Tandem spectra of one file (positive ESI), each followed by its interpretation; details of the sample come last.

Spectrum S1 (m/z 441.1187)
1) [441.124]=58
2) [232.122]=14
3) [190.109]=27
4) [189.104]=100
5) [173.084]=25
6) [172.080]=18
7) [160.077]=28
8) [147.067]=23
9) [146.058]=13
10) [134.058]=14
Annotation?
C23H21ClN2O5, [M+H]+: Cc1cc(=O)oc2cc(OCC(=O)N3CC4CC(C3)c3cccc(=O)n3C4)c(Cl)cc12 or an isomer (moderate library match). RT 238 s.
Peaks: 441.124: C23H22ClN2O5+ precursor; 173.084: C8H14ClN2+; 160.077: C10H10NO+; 147.067: C6H11O4+

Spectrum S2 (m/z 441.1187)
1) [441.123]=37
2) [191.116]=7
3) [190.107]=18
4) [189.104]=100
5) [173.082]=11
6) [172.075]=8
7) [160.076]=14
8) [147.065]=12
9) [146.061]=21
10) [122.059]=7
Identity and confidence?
Level 3: C23H21ClN2O5 | [M+H]+ | O=C(COc1cc2oc(=O)cc(C)c2cc1Cl)N1CC2CC(C1)c1cccc(=O)n1C2 or isomer. RT 241 s.
Peaks: 441.123: C23H22ClN2O5+ precursor; 173.082: C8H13O4+; 172.075: C11H10NO+; 160.076: C10H10NO+; 147.065: C6H11O4+; 146.061: C9H8NO+; 122.059: C7H8NO+

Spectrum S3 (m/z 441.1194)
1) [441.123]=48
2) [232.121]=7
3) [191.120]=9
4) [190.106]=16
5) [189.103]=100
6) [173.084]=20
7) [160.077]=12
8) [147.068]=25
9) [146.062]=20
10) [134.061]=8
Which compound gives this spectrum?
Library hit: Cc1cc(=O)oc2cc(OCC(=O)N3CC4CC(C3)c3cccc(=O)n3C4)c(Cl)cc12; C23H21ClN2O5; [M+H]+. Regioisomers cannot be ruled out by MS2. RT 243 s.
Peaks: 441.123: C23H22ClN2O5+ precursor; 173.084: C8H14ClN2+; 160.077: C10H10NO+; 147.068: C6H12ClN2+; 146.062: C9H8NO+; 134.061: C8H8NO+

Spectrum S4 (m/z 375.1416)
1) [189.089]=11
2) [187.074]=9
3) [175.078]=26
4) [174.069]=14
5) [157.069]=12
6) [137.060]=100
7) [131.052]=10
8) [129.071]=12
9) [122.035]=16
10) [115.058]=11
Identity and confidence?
C20H22O7, seen as [M+H]+. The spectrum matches Nortrachelogenin, COc1cc(CC2COC(=O)C2(O)Cc2ccc(O)c(OC)c2)ccc1O (MSI level 2). RT 247 s.
Peaks: 187.074: C12H11O2+; 175.078: C11H11O2+; 137.060: C8H9O2+; 129.071: C10H9+

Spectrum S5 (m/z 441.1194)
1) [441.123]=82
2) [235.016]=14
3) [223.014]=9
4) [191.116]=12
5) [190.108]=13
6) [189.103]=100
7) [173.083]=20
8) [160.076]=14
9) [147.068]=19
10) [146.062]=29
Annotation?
C23H21ClN2O5, [M+H]+, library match (level 2). SMILES c1ccc2n(c1=O)CC1CC2CN(C(=O)COc2cc3oc(=O)cc(C)c3cc2Cl)C1. RT 253 s.
Peaks: 441.123: C23H22ClN2O5+ precursor; 160.076: C10H10NO+; 147.068: C6H12ClN2+; 146.062: C9H8NO+

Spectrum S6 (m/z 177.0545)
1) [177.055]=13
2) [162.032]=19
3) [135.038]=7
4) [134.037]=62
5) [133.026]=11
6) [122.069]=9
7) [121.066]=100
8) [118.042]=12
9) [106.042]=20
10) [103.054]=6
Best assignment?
[M+H]+ of C10H8O3. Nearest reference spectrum herniarin, COc1ccc2ccc(=O)oc2c1; the fit is partial, so an isomer is as likely. RT 255 s.
Peaks: 177.055: C10H9O3+ precursor; 121.066: C8H9O+; 103.054: C8H7+

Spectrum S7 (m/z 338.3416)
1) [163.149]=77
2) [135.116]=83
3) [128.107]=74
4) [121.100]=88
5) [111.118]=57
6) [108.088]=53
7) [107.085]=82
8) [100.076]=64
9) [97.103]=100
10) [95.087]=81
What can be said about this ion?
The ion is C22H44NO+. Confidence 1.00. RT 496 s.
Peaks: 163.149: C12H19+; 135.116: C10H15+; 128.107: C7H14NO+; 121.100: C9H13+; 111.118: C8H15+; 107.085: C8H11+; 100.076: C5H10NO+; 97.103: C7H13+; 95.087: C7H11+

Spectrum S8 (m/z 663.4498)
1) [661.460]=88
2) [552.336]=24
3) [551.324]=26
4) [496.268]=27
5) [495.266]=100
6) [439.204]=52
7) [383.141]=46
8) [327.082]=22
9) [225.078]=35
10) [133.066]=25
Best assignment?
The ion is C42H64O4P+. Confidence 0.91. RT 500 s.
Candidates for C42H63O4P [M+H]+, with the chance of each: Tris(2,4-di-tert-butylphenyl)phosphate, CC(C)(C)c1ccc(OP(=O)(Oc2ccc(C(C)(C)C)cc2C(C)(C)C)Oc2ccc(C(C)(C)C)cc2C(C)(C)C)c(C(C)(C)C)c1 (0.20); tris(2,6-ditert-butylphenyl) phosphate, CC(C)(C)c1cccc(C(C)(C)C)c1OP(=O)(Oc1c(C(C)(C)C)cccc1C(C)(C)C)Oc1c(C(C)(C)C)cccc1C(C)(C)C (0.03); something else (0.77)
Peaks: 551.324: C34H48O4P+; 495.266: C30H40O4P+; 439.204: C26H32O4P+; 383.141: C22H24O4P+; 133.066: C9H9O+

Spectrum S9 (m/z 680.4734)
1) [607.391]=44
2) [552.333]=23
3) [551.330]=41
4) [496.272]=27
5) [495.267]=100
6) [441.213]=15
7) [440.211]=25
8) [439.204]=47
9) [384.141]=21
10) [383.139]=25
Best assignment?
The ion is C42H67NO4P+. Class: Organic phosphoric acids and derivatives. Confidence 0.94. RT 501 s.
Peaks: 607.391: C38H56O4P+; 551.330: C34H48O4P+; 495.267: C30H40O4P+; 439.204: C26H32O4P+; 384.141: C21H23NO4P+; 383.139: C22H24O4P+

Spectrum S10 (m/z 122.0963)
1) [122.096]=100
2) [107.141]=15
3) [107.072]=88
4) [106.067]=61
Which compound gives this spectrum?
Likely formula C8H11N ([M+H]+, ion C8H12N+). Confidence 0.98. RT 507 s.
Candidates for C8H11N [M+H]+, with the chance of each: N,N-Dimethylaniline, CN(C)c1ccccc1 (0.41); 3,5-Xylidine, Cc1cc(C)cc(N)c1 (0.14); 3,4-Dimethylaniline, Cc1ccc(N)cc1C (0.10); 2,4,6-Trimethylpyridine, Cc1cc(C)nc(C)c1 (0.10); something else (0.25)
Peaks: 122.096: C8H12N+ precursor; 106.067: C7H8N+

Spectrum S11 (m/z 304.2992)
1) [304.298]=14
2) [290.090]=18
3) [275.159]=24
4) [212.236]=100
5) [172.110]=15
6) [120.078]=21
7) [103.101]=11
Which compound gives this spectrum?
The ion is C21H38N+. Confidence 0.94. RT 507 s.
Peaks: 304.298: C21H38N+ precursor; 212.236: C14H30N+

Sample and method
Mass spectrometer: maXis
Study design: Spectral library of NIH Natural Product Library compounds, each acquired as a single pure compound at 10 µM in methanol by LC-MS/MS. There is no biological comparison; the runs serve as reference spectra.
Run type: standard
Method: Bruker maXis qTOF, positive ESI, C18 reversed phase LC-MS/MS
Material: natural product library compound MLS000876964
Data set: NIH Natural Products Library
MassIVE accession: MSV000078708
